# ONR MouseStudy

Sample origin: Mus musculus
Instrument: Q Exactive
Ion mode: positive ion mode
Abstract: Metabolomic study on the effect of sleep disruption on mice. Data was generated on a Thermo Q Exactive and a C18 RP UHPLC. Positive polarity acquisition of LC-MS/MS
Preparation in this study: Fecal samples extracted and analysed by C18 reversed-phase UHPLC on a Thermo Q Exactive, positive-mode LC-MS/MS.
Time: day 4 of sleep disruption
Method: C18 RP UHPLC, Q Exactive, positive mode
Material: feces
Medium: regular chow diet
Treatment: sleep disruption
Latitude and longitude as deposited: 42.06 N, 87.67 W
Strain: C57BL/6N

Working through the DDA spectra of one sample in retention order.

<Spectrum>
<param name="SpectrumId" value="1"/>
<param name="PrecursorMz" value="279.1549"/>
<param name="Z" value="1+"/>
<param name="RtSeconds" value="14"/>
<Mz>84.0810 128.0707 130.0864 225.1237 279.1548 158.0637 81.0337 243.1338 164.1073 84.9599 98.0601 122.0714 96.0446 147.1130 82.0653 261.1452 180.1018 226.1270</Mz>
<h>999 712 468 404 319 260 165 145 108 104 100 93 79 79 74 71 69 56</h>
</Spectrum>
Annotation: C11H23N2O6+; most likely C11H22N2O6 as [M+H]+. No structure assigned. Class: Carboxylic acids and derivatives. Confidence 0.98.
Annotated peaks: 279.1548 C11H23N2O6+ precursor; 261.1452 C11H21N2O5+ (H2O lost); 243.1338 C11H19N2O4+ (2 H2O lost); 225.1237 C11H17N2O3+ (3 H2O lost); 180.1018 C10H14NO2+ (CH9NO4 lost); 164.1073 C10H14NO+ (CH9NO5 lost); 147.1130 C6H15N2O2+ (C5H8O4 lost); 130.0864 C6H12NO2+ (C5H11NO4 lost); 128.0707 C6H10NO2+ (C5H13NO4 lost); 98.0601 C5H8NO+ (C6H15NO5 lost); 96.0446 C5H6NO+ (C6H17NO5 lost); 84.0810 C5H10N+ (C6H13NO6 lost); 82.0653 C5H8N+ (C6H15NO6 lost); 81.0337 C5H5O+ (C6H18N2O5 lost)
Candidates for C11H22N2O6 [M+H]+, with the chance of each: NC(CCCCNCC(=O)C(O)C(O)CO)C(=O)O (0.40); NC(CCCCNCC1(O)OCC(O)C1O)C(=O)O (0.23); none of these (0.37)

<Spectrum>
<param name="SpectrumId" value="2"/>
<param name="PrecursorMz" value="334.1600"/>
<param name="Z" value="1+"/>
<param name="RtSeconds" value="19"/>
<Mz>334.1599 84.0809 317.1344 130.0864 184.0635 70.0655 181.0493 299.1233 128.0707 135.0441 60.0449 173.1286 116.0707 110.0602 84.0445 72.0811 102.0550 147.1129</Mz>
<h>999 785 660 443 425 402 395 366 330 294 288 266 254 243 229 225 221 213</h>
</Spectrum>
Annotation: Best ion formula, uncertain: C13H24N3O7+. Confidence 0.55.
Annotated peaks: 334.1599 C13H24N3O7+ precursor; 317.1344 C13H21N2O7+ (NH3 lost); 299.1233 C13H19N2O6+ (H2O + NH3 lost); 184.0635 C11H8N2O+•; 181.0493 C9H9O4+ (C4H15N3O3 lost); 173.1286 C8H17N2O2+ (C5H7NO5 lost); 147.1129 C6H15N2O2+ (C7H9NO5 lost); 135.0441 C8H7O2+ (C5H17N3O5 lost); 130.0864 C6H12NO2+; 128.0707 C6H10NO2+; 116.0707 C5H10NO2+; 110.0602 C6H8NO+; 102.0550 C4H8NO2+; 84.0809 C5H10N+; 84.0445 C4H6NO+; 72.0811 C4H10N+; 70.0655 C4H8N+; 60.0449 C2H6NO+

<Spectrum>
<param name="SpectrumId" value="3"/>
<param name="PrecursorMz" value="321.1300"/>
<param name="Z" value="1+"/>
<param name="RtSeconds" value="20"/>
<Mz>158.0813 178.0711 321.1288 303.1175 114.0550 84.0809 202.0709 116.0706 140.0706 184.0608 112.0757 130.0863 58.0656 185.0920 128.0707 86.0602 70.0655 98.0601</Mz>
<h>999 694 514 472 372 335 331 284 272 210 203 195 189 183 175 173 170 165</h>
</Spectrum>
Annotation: C12H21N2O8+; most likely C12H20N2O8 as [M+H]+. No structure assigned. Class: Carboxylic acids and derivatives. Confidence 0.97.
Annotated peaks: 321.1288 C12H21N2O8+ precursor; 303.1175 C12H19N2O7+ (H2O lost); 202.0709 C8H12NO5+ (C4H9NO3 lost); 185.0920 C8H13N2O3+ (C4H8O5 lost); 184.0608 C8H10NO4+ (C4H11NO4 lost); 178.0711 C6H12NO5+ (C6H9NO3 lost); 158.0813 C7H12NO3+ (C5H9NO5 lost); 140.0706 C7H10NO2+ (C5H11NO6 lost); 130.0863 C6H12NO2+ (C6H9NO6 lost); 128.0707 C6H10NO2+ (C6H11NO6 lost); 116.0706 C5H10NO2+; 114.0550 C5H8NO2+; 112.0757 C6H10NO+; 98.0601 C5H8NO+; 86.0602 C4H8NO+; 84.0809 C5H10N+; 70.0655 C4H8N+; 58.0656 C3H8N+
Candidates for C12H20N2O8 [M+H]+, with the chance of each: Mugineic acid, O=C(O)C(O)CCNC(C(=O)O)C(O)CN1CCC1C(=O)O (0.41); 3-epi-3-hydroxy-2'-deoxymugineic acid, O=C(O)C(O)CCNC(CCN1CC(O)C1C(=O)O)C(=O)O (0.14); none of these (0.45)

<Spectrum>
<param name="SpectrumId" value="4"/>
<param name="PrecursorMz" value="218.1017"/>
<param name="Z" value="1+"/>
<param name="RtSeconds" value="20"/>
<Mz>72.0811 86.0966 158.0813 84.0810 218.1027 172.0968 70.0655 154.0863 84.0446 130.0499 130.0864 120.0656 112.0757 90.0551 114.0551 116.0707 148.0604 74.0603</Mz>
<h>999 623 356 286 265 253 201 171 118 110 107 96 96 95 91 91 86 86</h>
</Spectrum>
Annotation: C9H16NO5+; most likely C9H15NO5 as [M+H]+. No structure assigned. Class: Carboxylic acids and derivatives. Confidence 0.96.
Annotated peaks: 218.1027 C9H16NO5+ precursor; 172.0968 C8H14NO3+ (CH2O2 lost); 158.0813 C7H12NO3+ (C2H4O2 lost); 154.0863 C8H12NO2+ (CH2O2 + H2O lost); 148.0604 C5H10NO4+ (C4H6O lost); 130.0864 C6H12NO2+ (C3H4O3 lost); 130.0499 C5H8NO3+ (C4H8O2 lost); 120.0656 C4H10NO3+ (C5H6O2 lost); 116.0707 C5H10NO2+ (C4H6O3 lost); 114.0551 C5H8NO2+ (C4H8O3 lost); 112.0757 C6H10NO+ (C3H6O4 lost); 90.0551 C3H8NO2+ (C6H8O3 lost); 86.0966 C5H12N+ (C4H4O5 lost); 84.0810 C5H10N+ (C4H6O5 lost); 84.0446 C4H6NO+ (C5H10O4 lost); 74.0603 C3H8NO+ (C6H8O4 lost); 72.0811 C4H10N+ (C5H6O5 lost); 70.0655 C4H8N+ (C5H8O5 lost)

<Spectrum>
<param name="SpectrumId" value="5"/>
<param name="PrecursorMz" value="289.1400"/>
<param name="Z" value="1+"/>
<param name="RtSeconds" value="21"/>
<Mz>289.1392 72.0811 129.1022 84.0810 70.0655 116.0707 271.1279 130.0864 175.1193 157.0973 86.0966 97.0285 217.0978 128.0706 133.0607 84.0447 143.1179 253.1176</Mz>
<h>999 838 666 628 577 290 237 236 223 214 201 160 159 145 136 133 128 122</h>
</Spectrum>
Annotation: Ion C12H21N2O6+; neutral C12H20N2O6, RDBE 4; structure open.
Annotated peaks: 289.1392 C12H21N2O6+ precursor; 271.1279 C12H19N2O5+ (H2O lost); 253.1176 C12H17N2O4+ (2 H2O lost); 217.0978 C12H13N2O2+ (H8O4 lost); 157.0973 C7H13N2O2+ (C5H8O4 lost); 143.1179 C7H15N2O+ (C5H6O5 lost); 133.0607 C4H9N2O3+ (C8H12O3 lost); 130.0864 C6H12NO2+ (C6H9NO4 lost); 129.1022 C6H13N2O+ (C6H8O5 lost); 128.0706 C6H10NO2+ (C6H11NO4 lost); 116.0707 C5H10NO2+ (C7H11NO4 lost); 97.0285 C5H5O2+ (C7H16N2O4 lost); 86.0966 C5H12N+; 84.0810 C5H10N+; 84.0447 C4H6NO+; 72.0811 C4H10N+; 70.0655 C4H8N+

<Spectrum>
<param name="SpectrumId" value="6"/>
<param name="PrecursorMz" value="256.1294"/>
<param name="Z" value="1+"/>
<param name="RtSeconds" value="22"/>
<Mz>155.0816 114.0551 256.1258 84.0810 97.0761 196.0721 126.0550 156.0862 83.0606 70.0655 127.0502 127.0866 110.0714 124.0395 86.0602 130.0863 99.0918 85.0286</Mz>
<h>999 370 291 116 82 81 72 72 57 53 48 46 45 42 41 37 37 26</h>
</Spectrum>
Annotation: Ion formula C11H18N3O4+; adduct and structure open. Class: Carboxylic acids and derivatives. Confidence 0.96.
Annotated peaks: 196.0721 C8H10N3O3+ (C3H8O lost); 155.0816 C7H11N2O2+ (C4H7NO2 lost); 127.0866 C6H11N2O+ (C5H7NO3 lost); 127.0502 C5H7N2O2+ (C6H11NO2 lost); 126.0550 C6H8NO2+ (C5H10N2O2 lost); 124.0395 C6H6NO2+ (C5H12N2O2 lost); 114.0551 C5H8NO2+ (C6H10N2O2 lost); 110.0714 C5H8N3+ (C6H10O4 lost); 97.0761 C5H9N2+ (C6H9NO4 lost); 86.0602 C4H8NO+ (C7H10N2O3 lost); 84.0810 C5H10N+ (C6H8N2O4 lost); 83.0606 C4H7N2+ (C7H11NO4 lost); 70.0655 C4H8N+ (C7H10N2O4 lost)

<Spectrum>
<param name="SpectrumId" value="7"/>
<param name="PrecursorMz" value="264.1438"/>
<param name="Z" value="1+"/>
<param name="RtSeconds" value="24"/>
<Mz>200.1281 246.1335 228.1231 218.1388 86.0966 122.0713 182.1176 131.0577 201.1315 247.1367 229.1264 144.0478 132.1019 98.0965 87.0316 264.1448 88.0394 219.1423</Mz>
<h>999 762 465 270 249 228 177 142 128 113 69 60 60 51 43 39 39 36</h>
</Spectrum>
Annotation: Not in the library, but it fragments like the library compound (CC(C)CC(NC(C=O)C(O)C(O)C(O)CO)C(=O)O) offset by -30.0106 = -CH2O. That gives C11H21NO6 ([M+H]+). The formula is firmer than the structure.
Annotated peaks: 264.1448 C11H22NO6+ precursor; 246.1335 C11H20NO5+ (H2O lost); 228.1231 C11H18NO4+ (2 H2O lost); 218.1388 C10H20NO4+ (CH2O2 lost); 200.1281 C10H18NO3+ (CH2O2 + H2O lost); 182.1176 C10H16NO2+ (CH6O4 lost); 132.1019 C6H14NO2+ (C5H8O4 lost); 98.0965 C6H12N+ (C5H10O6 lost); 88.0394 C3H6NO2+ (C8H16O4 lost); 86.0966 C5H12N+ (C6H10O6 lost)

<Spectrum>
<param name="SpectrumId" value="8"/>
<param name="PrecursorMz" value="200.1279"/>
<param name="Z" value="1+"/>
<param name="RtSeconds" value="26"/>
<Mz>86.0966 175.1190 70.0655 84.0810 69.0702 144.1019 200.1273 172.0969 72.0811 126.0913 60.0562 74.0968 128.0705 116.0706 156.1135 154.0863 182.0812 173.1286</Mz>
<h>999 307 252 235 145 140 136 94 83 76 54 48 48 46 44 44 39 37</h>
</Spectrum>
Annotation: Ion formula C10H18NO3+; adduct and structure open. Confidence 0.98.
Annotated peaks: 200.1273 C10H18NO3+ precursor; 172.0969 C8H14NO3+ (C2H4 lost); 154.0863 C8H12NO2+ (C2H6O lost); 144.1019 C7H14NO2+ (C3H4O lost); 128.0705 C6H10NO2+ (C4H8O lost); 126.0913 C7H12NO+ (C3H6O2 lost); 116.0706 C5H10NO2+ (C5H8O lost); 86.0966 C5H12N+ (C5H6O3 lost); 84.0810 C5H10N+ (C5H8O3 lost); 74.0968 C4H12N+ (C6H6O3 lost); 72.0811 C4H10N+ (C6H8O3 lost); 70.0655 C4H8N+ (C6H10O3 lost); 69.0702 C5H9+ (C5H9NO3 lost)

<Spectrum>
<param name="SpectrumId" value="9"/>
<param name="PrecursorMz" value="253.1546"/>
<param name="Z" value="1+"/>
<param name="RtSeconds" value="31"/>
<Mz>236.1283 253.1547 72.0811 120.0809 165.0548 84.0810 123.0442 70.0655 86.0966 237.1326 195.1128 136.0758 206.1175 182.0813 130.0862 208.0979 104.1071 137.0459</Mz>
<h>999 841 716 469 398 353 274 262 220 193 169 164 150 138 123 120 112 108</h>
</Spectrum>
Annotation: C13H21N2O3+; most likely C13H20N2O3 as [M+H]+. No structure assigned. Confidence 0.96.
Annotated peaks: 253.1547 C13H21N2O3+ precursor; 236.1283 C13H18NO3+ (NH3 lost); 208.0979 C11H14NO3+ (C2H7N lost); 206.1175 C12H16NO2+ (CH5NO lost); 195.1128 C10H15N2O2+ (C3H6O lost); 182.0813 C9H12NO3+ (C4H9N lost); 165.0548 C9H9O3+ (C4H12N2 lost); 136.0758 C8H10NO+ (C5H11NO2 lost); 130.0862 C6H12NO2+ (C7H9NO lost); 123.0442 C7H7O2+ (C6H14N2O lost); 120.0809 C8H10N+ (C5H11NO3 lost); 104.1071 C5H14NO+ (C8H7NO2 lost); 86.0966 C5H12N+ (C8H9NO3 lost); 84.0810 C5H10N+ (C8H11NO3 lost); 72.0811 C4H10N+ (C9H11NO3 lost); 70.0655 C4H8N+ (C9H13NO3 lost)
Candidates for C13H20N2O3 [M+H]+, with the chance of each: NCCCCNC(Cc1ccc(O)cc1)C(=O)O (0.27); N-(4-aminobutyl)-3-(3,4-dihydroxyphenyl)propanimidic acid, NCCCCNC(=O)CCc1ccc(O)c(O)c1 (0.08); NCCCCNC(=O)C(O)Cc1ccc(O)cc1 (in silico) (0.04); none of these (0.61)

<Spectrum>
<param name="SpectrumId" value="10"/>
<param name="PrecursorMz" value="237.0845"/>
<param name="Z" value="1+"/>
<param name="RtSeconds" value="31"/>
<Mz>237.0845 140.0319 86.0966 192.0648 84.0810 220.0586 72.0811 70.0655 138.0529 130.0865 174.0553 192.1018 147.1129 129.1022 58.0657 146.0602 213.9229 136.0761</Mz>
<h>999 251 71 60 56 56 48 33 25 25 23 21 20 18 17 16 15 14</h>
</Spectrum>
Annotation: C9H14N2NaO4+; most likely C9H14N2O4 as [M+Na]+. No structure assigned. Class: Carboxylic acids and derivatives. Confidence 0.99.
Annotated peaks: 237.0845 C9H14N2NaO4+ precursor; 220.0586 C9H11NNaO4+ (NH3 lost); 146.0602 C9H8NO+ (H6NNaO3 lost); 140.0319 C4H7NNaO3+ (C5H7NO lost); 138.0529 C5H9NNaO2+ (C4H5NO2 lost); 136.0761 C8H10NO+ (CH4NNaO3 lost); 130.0865 C6H12NO2+ (C3H2NNaO2 lost); 129.1022 C6H13N2O+ (C3HNaO3 lost); 86.0966 C5H12N+ (C4H2NNaO4 lost); 84.0810 C5H10N+ (C4H4NNaO4 lost); 72.0811 C4H10N+ (C5H4NNaO4 lost); 70.0655 C4H8N+ (C5H6NNaO4 lost); 58.0657 C3H8N+ (C6H6NNaO4 lost)
Candidates for C9H14N2O4 [M+Na]+, with the chance of each: NC(=O)CCC(=O)N1CCCC1C(=O)O (in silico) (0.10); CC(NC=O)C(=O)N1CCCC1C(=O)O (in silico) (0.04); 1-(2-acetamidoacetyl)pyrrolidine-2-carboxylic acid, CC(=O)NCC(=O)N1CCCC1C(=O)O (0.04); none of these (0.82)

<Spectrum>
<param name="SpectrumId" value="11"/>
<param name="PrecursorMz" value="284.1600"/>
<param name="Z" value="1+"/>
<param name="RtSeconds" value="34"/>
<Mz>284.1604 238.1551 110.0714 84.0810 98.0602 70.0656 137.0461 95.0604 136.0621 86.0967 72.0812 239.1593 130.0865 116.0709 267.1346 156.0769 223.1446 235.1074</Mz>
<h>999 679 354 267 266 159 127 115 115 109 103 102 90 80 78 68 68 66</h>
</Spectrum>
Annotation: Ion formula C13H22N3O4+; adduct and structure open. Confidence 0.99.
Annotated peaks: 284.1604 C13H22N3O4+ precursor; 267.1346 C13H19N2O4+ (NH3 lost); 238.1551 C12H20N3O2+ (CH2O2 lost); 235.1074 C12H15N2O3+ (CH7NO lost); 223.1446 C12H19N2O2+ (CH3NO2 lost); 156.0769 C6H10N3O2+ (C7H12O2 lost); 130.0865 C6H12NO2+ (C7H10N2O2 lost); 116.0709 C5H10NO2+ (C8H12N2O2 lost); 110.0714 C5H8N3+ (C8H14O4 lost); 98.0602 C5H8NO+ (C8H14N2O3 lost); 95.0604 C5H7N2+ (C8H15NO4 lost); 86.0967 C5H12N+ (C8H10N2O4 lost); 84.0810 C5H10N+; 72.0812 C4H10N+; 70.0656 C4H8N+

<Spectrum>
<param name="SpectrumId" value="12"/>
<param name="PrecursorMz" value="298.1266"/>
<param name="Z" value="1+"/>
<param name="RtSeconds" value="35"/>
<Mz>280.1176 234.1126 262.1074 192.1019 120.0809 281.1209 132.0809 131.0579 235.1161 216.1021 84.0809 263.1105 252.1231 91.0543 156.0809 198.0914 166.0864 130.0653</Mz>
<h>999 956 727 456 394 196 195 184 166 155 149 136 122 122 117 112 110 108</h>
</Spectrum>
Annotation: C14H20NO6+; most likely C14H19NO6 as [M+H]+. No structure assigned. Class: Carboxylic acids and derivatives. Confidence 0.90.
Annotated peaks: 280.1176 C14H18NO5+ (H2O lost); 262.1074 C14H16NO4+ (2 H2O lost); 252.1231 C13H18NO4+ (CH2O2 lost); 234.1126 C13H16NO3+ (CH2O2 + H2O lost); 216.1021 C13H14NO2+ (CH6O4 lost); 198.0914 C13H12NO+ (CH8O5 lost); 192.1019 C11H14NO2+ (C3H6O4 lost); 166.0864 C9H12NO2+ (C5H8O4 lost); 156.0809 C11H10N+ (C3H10O6 lost); 132.0809 C9H10N+ (C5H10O6 lost); 130.0653 C9H8N+ (C5H12O6 lost); 120.0809 C8H10N+ (C6H10O6 lost); 91.0543 C7H7+; 84.0809 C5H10N+
Candidates for C14H19NO6 [M+H]+, with the chance of each: O=C(O)C(Cc1ccccc1)NCC(=O)C(O)C(O)CO (0.22); O=C(O)C(Cc1ccccc1)NCC1(O)OCC(O)C1O (0.18); O=CC(NC(Cc1ccccc1)C(=O)O)C(O)C(O)CO (in silico) (0.03); none of these (0.57)

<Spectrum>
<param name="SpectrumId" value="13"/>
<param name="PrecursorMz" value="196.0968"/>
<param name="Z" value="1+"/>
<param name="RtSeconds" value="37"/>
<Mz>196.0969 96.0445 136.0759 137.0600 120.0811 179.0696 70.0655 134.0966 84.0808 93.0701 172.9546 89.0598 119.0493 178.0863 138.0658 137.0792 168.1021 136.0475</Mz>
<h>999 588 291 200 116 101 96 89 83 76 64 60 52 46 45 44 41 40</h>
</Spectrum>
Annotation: Ion formula C10H14NO3+; adduct and structure open. Confidence 1.00.
Annotated peaks: 196.0969 C10H14NO3+ precursor; 179.0696 C10H11O3+ (NH3 lost); 178.0863 C10H12NO2+ (H2O lost); 168.1021 C9H14NO2+ (CO lost); 137.0600 C8H9O2+ (C2H5NO lost); 136.0759 C8H10NO+ (C2H4O2 lost); 134.0966 C9H12N+ (CH2O3 lost); 120.0811 C8H10N+ (C2H4O3 lost); 119.0493 C8H7O+ (C2H7NO2 lost); 96.0445 C5H6NO+ (C5H8O2 lost); 93.0701 C7H9+ (C3H5NO3 lost); 89.0598 C4H9O2+ (C6H5NO lost); 84.0808 C5H10N+ (C5H4O3 lost); 70.0655 C4H8N+ (C6H6O3 lost)

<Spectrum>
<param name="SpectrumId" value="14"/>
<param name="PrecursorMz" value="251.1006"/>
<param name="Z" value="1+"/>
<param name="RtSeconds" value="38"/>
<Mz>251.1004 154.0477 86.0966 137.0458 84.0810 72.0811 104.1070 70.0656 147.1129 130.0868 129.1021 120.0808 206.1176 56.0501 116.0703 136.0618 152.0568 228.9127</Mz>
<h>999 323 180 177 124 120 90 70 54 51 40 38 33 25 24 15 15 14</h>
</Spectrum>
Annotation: Ion formula C10H16N2NaO4+; adduct and structure open. Class: Carboxylic acids and derivatives. Confidence 0.92.
Annotated peaks: 251.1004 C10H16N2NaO4+ precursor; 154.0477 C5H9NNaO3+ (C5H7NO lost); 147.1129 C6H15N2O2+ (C4HNaO2 lost); 130.0868 C6H12NO2+ (C4H4NNaO2 lost); 129.1021 C6H13N2O+ (C4H3NaO3 lost); 120.0808 C8H10N+ (C2H6NNaO4 lost); 116.0703 C5H10NO2+ (C5H6NNaO2 lost); 104.1070 C5H14NO+ (C5H2NNaO3 lost); 86.0966 C5H12N+ (C5H4NNaO4 lost); 84.0810 C5H10N+ (C5H6NNaO4 lost); 72.0811 C4H10N+ (C6H6NNaO4 lost); 70.0656 C4H8N+ (C6H8NNaO4 lost); 56.0501 C3H6N+ (C7H10NNaO4 lost)

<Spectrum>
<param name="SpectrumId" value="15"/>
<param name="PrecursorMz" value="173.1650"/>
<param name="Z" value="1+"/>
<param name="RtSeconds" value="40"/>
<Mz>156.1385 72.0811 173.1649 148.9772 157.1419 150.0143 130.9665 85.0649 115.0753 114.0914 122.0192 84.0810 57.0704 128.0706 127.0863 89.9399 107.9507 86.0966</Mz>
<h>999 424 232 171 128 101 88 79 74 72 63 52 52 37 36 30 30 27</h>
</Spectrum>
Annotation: C9H21N2O+; most likely C9H20N2O as [M+H]+. No structure assigned. Class: Carboximidic acids and derivatives. Confidence 0.95.
Annotated peaks: 173.1649 C9H21N2O+ precursor; 156.1385 C9H18NO+ (NH3 lost); 114.0914 C6H12NO+ (C3H9N lost); 85.0649 C5H9O+ (C4H12N2 lost); 84.0810 C5H10N+ (C4H11NO lost); 72.0811 C4H10N+ (C5H11NO lost); 57.0704 C4H9+ (C5H12N2O lost)

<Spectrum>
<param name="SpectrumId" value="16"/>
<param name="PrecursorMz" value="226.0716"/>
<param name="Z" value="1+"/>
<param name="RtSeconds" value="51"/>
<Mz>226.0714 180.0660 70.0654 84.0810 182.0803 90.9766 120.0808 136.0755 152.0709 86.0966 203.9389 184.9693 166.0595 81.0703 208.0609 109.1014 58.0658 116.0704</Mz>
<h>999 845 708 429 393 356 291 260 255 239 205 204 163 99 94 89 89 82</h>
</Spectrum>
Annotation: C10H12NO5+; most likely C10H11NO5 as [M+H]+. No structure assigned. Confidence 0.81.
Annotated peaks: 226.0714 C10H12NO5+ precursor; 208.0609 C10H10NO4+ (H2O lost); 182.0803 C9H12NO3+ (CO2 lost); 180.0660 C9H10NO3+ (CH2O2 lost); 152.0709 C8H10NO2+ (C2H2O3 lost); 136.0755 C8H10NO+ (C2H2O4 lost); 120.0808 C8H10N+ (C2H2O5 lost); 81.0703 C6H9+ (C4H3NO5 lost); 70.0654 C4H8N+ (C6H4O5 lost); 58.0658 C3H8N+ (C7H4O5 lost)

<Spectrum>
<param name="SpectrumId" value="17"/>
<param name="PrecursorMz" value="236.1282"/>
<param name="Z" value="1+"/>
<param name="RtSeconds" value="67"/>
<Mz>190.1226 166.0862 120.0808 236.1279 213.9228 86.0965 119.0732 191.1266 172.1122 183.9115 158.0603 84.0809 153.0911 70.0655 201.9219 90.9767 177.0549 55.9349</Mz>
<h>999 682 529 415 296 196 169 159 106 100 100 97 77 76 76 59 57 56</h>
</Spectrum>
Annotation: C13H18NO3+; most likely C13H17NO3 as [M+H]+. No structure assigned. Class: Carboxylic acids and derivatives. Confidence 0.98.
Annotated peaks: 236.1279 C13H18NO3+ precursor; 190.1226 C12H16NO+ (CH2O2 lost); 177.0549 C10H9O3+ (C3H9N lost); 172.1122 C12H14N+ (CH2O2 + H2O lost); 166.0862 C9H12NO2+ (C4H6O lost); 158.0603 C10H8NO+ (C3H10O2 lost); 153.0911 C9H13O2+ (C4H5NO lost); 120.0808 C8H10N+ (C5H8O3 lost); 119.0732 C8H9N+•; 86.0965 C5H12N+ (C8H6O3 lost); 84.0809 C5H10N+ (C8H8O3 lost); 70.0655 C4H8N+ (C9H10O3 lost)
Candidates for C13H17NO3 [M+H]+, with the chance of each: 2-(2-methylpropanoylamino)-3-phenylpropanoic acid, CC(C)C(=O)NC(Cc1ccccc1)C(=O)O (0.08); CC(=O)C(C)NC(Cc1ccccc1)C(=O)O (in silico) (0.06); Phe-C4:0, CCCC(=O)NC(Cc1ccccc1)C(=O)O (0.05); none of these (0.81)

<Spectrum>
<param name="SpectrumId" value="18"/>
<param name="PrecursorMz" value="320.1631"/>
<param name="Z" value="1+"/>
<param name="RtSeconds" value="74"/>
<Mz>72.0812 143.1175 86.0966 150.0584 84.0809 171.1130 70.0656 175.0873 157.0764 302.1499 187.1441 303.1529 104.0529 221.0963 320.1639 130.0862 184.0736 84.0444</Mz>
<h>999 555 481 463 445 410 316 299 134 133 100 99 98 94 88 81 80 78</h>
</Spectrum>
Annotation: C13H26N3O4S+; most likely C13H25N3O4S as [M+H]+. No structure assigned. Confidence 0.92.
Annotated peaks: 320.1639 C13H26N3O4S+ precursor; 221.0963 C8H17N2O3S+ (C5H9NO lost); 187.1441 C9H19N2O2+ (C4H7NO2S lost); 175.0873 C10H11N2O+ (C3H15NO3S lost); 171.1130 C8H15N2O2+ (C5H11NO2S lost); 157.0764 C10H9N2+ (C3H17NO4S lost); 150.0584 C5H12NO2S+ (C8H14N2O2 lost); 143.1175 C7H15N2O+ (C6H11NO3S lost); 130.0862 C6H12NO2+ (C7H14N2O2S lost); 104.0529 C4H10NS+; 86.0966 C5H12N+; 84.0809 C5H10N+; 84.0444 C4H6NO+; 72.0812 C4H10N+; 70.0656 C4H8N+
Candidates for C13H25N3O4S [M+H]+, with the chance of each: Val-Ala-Met, CSCCC(NC(=O)C(C)NC(=O)C(N)C(C)C)C(=O)O (0.28); none of these (0.72)

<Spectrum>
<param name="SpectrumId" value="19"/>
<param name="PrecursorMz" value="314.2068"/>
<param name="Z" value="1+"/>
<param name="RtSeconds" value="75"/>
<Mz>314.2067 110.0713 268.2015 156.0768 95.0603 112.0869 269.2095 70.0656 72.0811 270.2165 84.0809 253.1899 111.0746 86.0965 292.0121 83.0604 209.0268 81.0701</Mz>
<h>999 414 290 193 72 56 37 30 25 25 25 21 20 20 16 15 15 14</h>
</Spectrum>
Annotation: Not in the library, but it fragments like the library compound (CCCCCCCCC(=O)NC(Cc1c[nH]cn1)C(=O)O) offset by +18.0106 = +H2O. That gives C15H28N3O4+. Probably water added: a hydrated form, or a less dehydrated ion of the same compound; the site is not known. The scaffold is a hypothesis.
Annotated peaks: 314.2067 C15H28N3O4+ precursor; 270.2165 C14H28N3O2+ (CO2 lost); 268.2015 C14H26N3O2+ (CH2O2 lost); 253.1899 C14H25N2O2+ (CH3NO2 lost); 156.0768 C6H10N3O2+ (C9H18O2 lost); 112.0869 C5H10N3+; 110.0713 C5H8N3+; 95.0603 C5H7N2+; 86.0965 C5H12N+; 84.0809 C5H10N+; 83.0604 C4H7N2+; 81.0701 C6H9+; 72.0811 C4H10N+; 70.0656 C4H8N+

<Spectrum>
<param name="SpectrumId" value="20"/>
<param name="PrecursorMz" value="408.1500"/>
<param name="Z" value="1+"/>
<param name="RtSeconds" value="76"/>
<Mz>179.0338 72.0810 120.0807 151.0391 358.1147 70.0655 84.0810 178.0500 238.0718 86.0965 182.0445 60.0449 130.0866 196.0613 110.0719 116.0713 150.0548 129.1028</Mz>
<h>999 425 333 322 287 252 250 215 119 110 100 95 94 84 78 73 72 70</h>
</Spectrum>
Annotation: Ion formula C16H26NO11+; adduct and structure open. Class: Organooxygen compounds. Confidence 0.98.
Annotated peaks: 358.1147 C15H20NO9+ (CH6O2 lost); 196.0613 C9H10NO4+; 182.0445 C8H8NO4+; 179.0338 C9H7O4+; 178.0500 C9H8NO3+; 151.0391 C8H7O3+; 150.0548 C8H8NO2+; 130.0866 C6H12NO2+; 120.0807 C8H10N+; 116.0713 C5H10NO2+; 86.0965 C5H12N+; 84.0810 C5H10N+; 72.0810 C4H10N+; 70.0655 C4H8N+; 60.0449 C2H6NO+

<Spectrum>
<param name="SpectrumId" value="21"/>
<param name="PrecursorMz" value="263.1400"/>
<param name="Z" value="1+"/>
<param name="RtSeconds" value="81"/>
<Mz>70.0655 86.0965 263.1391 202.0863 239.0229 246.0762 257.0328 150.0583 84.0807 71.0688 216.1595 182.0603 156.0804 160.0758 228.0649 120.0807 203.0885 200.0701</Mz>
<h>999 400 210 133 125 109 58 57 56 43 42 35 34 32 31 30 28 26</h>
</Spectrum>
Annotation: C14H19N2O3+; most likely C14H18N2O3 as [M+H]+. No structure assigned. Confidence 0.92.
Annotated peaks: 263.1391 C14H19N2O3+ precursor; 202.0863 C12H12NO2+ (C2H7NO lost); 86.0965 C5H12N+ (C9H7NO3 lost); 84.0807 C5H10N+ (C9H9NO3 lost); 70.0655 C4H8N+ (C10H11NO3 lost)
Candidates for C14H18N2O3 [M+H]+, with the chance of each: Prolylyphenylalanine, O=C(O)C(Cc1ccccc1)NC(=O)C1CCCN1 (0.38); none of these (0.62)

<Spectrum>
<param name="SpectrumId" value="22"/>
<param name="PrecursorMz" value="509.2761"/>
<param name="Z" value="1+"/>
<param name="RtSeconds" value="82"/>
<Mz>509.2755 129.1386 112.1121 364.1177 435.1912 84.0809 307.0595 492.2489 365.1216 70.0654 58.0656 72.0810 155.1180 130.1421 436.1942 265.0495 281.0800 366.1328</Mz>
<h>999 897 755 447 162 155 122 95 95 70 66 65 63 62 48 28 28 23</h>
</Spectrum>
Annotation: C28H37N4O5+; most likely C28H36N4O5 as [M+H]+. No structure assigned. Confidence 0.97.
Annotated peaks: 509.2755 C28H37N4O5+ precursor; 492.2489 C28H34N3O5+ (NH3 lost); 435.1912 C25H27N2O5+ (C3H10N2 lost); 364.1177 C21H18NO5+ (C7H19N3 lost); 307.0595 C18H11O5+; 155.1180 C8H15N2O+; 129.1386 C7H17N2+; 112.1121 C7H14N+; 84.0809 C5H10N+; 72.0810 C4H10N+; 70.0654 C4H8N+; 58.0656 C3H8N+

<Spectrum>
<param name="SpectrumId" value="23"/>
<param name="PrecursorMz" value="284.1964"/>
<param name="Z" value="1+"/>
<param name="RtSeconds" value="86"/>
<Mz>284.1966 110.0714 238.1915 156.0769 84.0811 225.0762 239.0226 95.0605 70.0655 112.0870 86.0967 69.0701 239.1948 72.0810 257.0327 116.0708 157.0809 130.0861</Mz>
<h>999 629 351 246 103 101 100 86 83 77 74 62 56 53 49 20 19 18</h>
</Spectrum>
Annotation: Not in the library, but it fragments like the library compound (CCCCCCCCC(=O)NC(Cc1c[nH]cn1)C(=O)O) offset by -12.0000 = -C. Ion C14H26N3O3+, neutral C14H25N3O3. The formula is firmer than the structure.
Annotated peaks: 284.1966 C14H26N3O3+ precursor; 238.1915 C13H24N3O+ (CH2O2 lost); 156.0769 C6H10N3O2+ (C8H16O lost); 116.0708 C5H10NO2+ (C9H16N2O lost); 112.0870 C5H10N3+ (C9H16O3 lost); 110.0714 C5H8N3+ (C9H18O3 lost); 95.0605 C5H7N2+ (C9H19NO3 lost); 86.0967 C5H12N+ (C9H14N2O3 lost); 84.0811 C5H10N+; 72.0810 C4H10N+; 70.0655 C4H8N+; 69.0701 C5H9+

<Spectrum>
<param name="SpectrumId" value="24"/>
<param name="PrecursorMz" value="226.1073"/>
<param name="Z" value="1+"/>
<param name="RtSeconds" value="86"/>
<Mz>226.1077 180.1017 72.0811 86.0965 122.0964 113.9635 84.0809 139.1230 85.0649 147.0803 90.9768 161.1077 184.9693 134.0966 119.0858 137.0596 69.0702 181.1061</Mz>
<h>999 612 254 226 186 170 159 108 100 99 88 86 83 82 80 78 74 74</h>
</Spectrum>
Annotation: C11H16NO4+; most likely C11H15NO4 as [M+H]+. No structure assigned. Confidence 0.93.
Annotated peaks: 226.1077 C11H16NO4+ precursor; 180.1017 C10H14NO2+ (CH2O2 lost); 147.0803 C10H11O+ (CH5NO3 lost); 137.0596 C8H9O2+ (C3H7NO2 lost); 134.0966 C9H12N+ (C2H4O4 lost); 122.0964 C8H12N+ (C3H4O4 lost); 119.0858 C9H11+ (C2H5NO4 lost); 86.0965 C5H12N+ (C6H4O4 lost); 85.0649 C5H9O+ (C6H7NO3 lost); 84.0809 C5H10N+ (C6H6O4 lost); 72.0811 C4H10N+ (C7H6O4 lost); 69.0702 C5H9+ (C6H7NO4 lost)

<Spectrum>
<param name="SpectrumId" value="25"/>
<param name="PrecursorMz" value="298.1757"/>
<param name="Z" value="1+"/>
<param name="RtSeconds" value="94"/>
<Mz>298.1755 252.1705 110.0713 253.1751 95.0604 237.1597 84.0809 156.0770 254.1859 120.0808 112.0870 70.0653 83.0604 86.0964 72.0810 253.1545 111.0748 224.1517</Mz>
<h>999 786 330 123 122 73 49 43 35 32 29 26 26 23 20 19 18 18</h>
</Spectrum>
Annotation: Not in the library, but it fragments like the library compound (CCCCCCCCC(=O)NC(Cc1c[nH]cn1)C(=O)O) offset by +1.9793 = +O -CH2. Likely C14H23N3O4, observed as [M+H]+. The link is tentative.
Annotated peaks: 298.1755 C14H24N3O4+ precursor; 254.1859 C13H24N3O2+ (CO2 lost); 253.1545 C13H21N2O3+ (CH3NO lost); 252.1705 C13H22N3O2+ (CH2O2 lost); 237.1597 C13H21N2O2+ (CH3NO2 lost); 156.0770 C6H10N3O2+ (C8H14O2 lost); 120.0808 C8H10N+ (C6H14N2O4 lost); 112.0870 C5H10N3+ (C9H14O4 lost); 110.0713 C5H8N3+ (C9H16O4 lost); 95.0604 C5H7N2+; 86.0964 C5H12N+; 84.0809 C5H10N+; 83.0604 C4H7N2+; 72.0810 C4H10N+; 70.0653 C4H8N+

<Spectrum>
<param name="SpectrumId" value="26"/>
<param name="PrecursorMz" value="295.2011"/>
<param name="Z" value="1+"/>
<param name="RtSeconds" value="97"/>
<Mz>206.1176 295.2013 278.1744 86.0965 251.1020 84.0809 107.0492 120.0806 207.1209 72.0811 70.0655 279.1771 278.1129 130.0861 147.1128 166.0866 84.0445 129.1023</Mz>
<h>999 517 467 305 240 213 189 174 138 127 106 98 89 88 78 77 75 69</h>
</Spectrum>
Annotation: Best ion formula, uncertain: C16H27N2O3+. Confidence 0.50.
Annotated peaks: 295.2013 C16H27N2O3+ precursor; 278.1744 C16H24NO3+ (NH3 lost); 206.1176 C12H16NO2+ (C4H11NO lost); 166.0866 C9H12NO2+ (C7H15NO lost); 147.1128 C6H15N2O2+ (C10H12O lost); 130.0861 C6H12NO2+ (C10H15NO lost); 129.1023 C6H13N2O+ (C10H14O2 lost); 120.0806 C8H10N+ (C8H17NO3 lost); 107.0492 C7H7O+ (C9H20N2O2 lost); 86.0965 C5H12N+; 84.0809 C5H10N+; 84.0445 C4H6NO+; 72.0811 C4H10N+; 70.0655 C4H8N+

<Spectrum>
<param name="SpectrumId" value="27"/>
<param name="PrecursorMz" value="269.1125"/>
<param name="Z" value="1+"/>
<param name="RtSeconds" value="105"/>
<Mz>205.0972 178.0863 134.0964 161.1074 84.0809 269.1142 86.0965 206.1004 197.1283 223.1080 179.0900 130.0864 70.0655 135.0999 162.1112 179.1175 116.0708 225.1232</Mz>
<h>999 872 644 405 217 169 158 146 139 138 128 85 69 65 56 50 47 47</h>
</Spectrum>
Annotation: C12H17N2O5+; most likely C12H16N2O5 as [M+H]+. No structure assigned. Class: Carboxylic acids and derivatives. Confidence 0.98.
Annotated peaks: 269.1142 C12H17N2O5+ precursor; 225.1232 C11H17N2O3+ (CO2 lost); 223.1080 C11H15N2O3+ (CH2O2 lost); 205.0972 C11H13N2O2+ (CH2O2 + H2O lost); 197.1283 C10H17N2O2+ (C2O3 lost); 179.1175 C10H15N2O+ (C2H2O4 lost); 178.0863 C10H12NO2+ (C2H5NO3 lost); 161.1074 C10H13N2+ (C2H4O5 lost); 134.0964 C9H12N+ (C3H5NO5 lost); 130.0864 C6H12NO2+ (C6H5NO3 lost); 116.0708 C5H10NO2+ (C7H7NO3 lost); 86.0965 C5H12N+ (C7H5NO5 lost); 84.0809 C5H10N+ (C7H7NO5 lost); 70.0655 C4H8N+ (C8H9NO5 lost)
Candidates for C12H16N2O5 [M+H]+, with the chance of each: NC(CCCCn1c(C=O)ccc1C(=O)O)C(=O)O (in silico) (0.18); none of these (0.82)

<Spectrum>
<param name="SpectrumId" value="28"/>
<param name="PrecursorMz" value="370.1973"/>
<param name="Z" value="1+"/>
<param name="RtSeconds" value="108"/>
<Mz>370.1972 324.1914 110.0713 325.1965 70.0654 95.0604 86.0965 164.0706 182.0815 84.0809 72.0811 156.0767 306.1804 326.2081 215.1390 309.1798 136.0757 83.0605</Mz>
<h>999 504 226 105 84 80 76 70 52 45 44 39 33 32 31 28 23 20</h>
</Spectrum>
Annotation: C17H28N3O6+; most likely C17H27N3O6 as [M+H]+. No structure assigned. Class: Carboxylic acids and derivatives. Confidence 0.85.
Annotated peaks: 370.1972 C17H28N3O6+ precursor; 326.2081 C16H28N3O4+ (CO2 lost); 324.1914 C16H26N3O4+ (CH2O2 lost); 309.1798 C16H25N2O4+ (CH3NO2 lost); 306.1804 C16H24N3O3+ (CH2O2 + H2O lost); 215.1390 C10H19N2O3+ (C7H9NO3 lost); 182.0815 C9H12NO3+ (C8H16N2O3 lost); 164.0706 C9H10NO2+; 156.0767 C6H10N3O2+; 136.0757 C8H10NO+; 110.0713 C5H8N3+; 95.0604 C5H7N2+; 86.0965 C5H12N+; 84.0809 C5H10N+; 72.0811 C4H10N+; 70.0654 C4H8N+
Candidates for C17H27N3O6 [M+H]+, with the chance of each: O=C(O)CCCCCCCCC(O)C(=O)NC(Cc1cnc[nH]1)C(=O)O (in silico) (0.09); O=C(O)CCCCCCCC(O)CC(=O)NC(Cc1cnc[nH]1)C(=O)O (in silico) (0.05); none of these (0.86)

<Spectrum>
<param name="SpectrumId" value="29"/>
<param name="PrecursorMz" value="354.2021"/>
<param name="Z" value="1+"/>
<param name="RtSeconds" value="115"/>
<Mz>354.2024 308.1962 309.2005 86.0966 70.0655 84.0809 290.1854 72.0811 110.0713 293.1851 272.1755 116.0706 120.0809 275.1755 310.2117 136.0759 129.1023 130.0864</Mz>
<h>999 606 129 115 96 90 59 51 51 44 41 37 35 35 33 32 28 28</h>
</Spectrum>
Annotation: Best ion formula, uncertain: C17H28N3O5+. This ion alone may not settle the call. Confidence 0.69.
Annotated peaks: 354.2024 C17H28N3O5+ precursor; 310.2117 C16H28N3O3+ (CO2 lost); 308.1962 C16H26N3O3+ (CH2O2 lost); 293.1851 C16H25N2O3+ (CH3NO2 lost); 290.1854 C16H24N3O2+ (CH2O2 + H2O lost); 275.1755 C16H23N2O2+ (CH5NO3 lost); 272.1755 C16H22N3O+ (CH6O4 lost); 136.0759 C8H10NO+; 130.0864 C6H12NO2+; 129.1023 C6H13N2O+; 120.0809 C8H10N+; 116.0706 C5H10NO2+; 110.0713 C5H8N3+; 86.0966 C5H12N+; 84.0809 C5H10N+; 72.0811 C4H10N+; 70.0655 C4H8N+
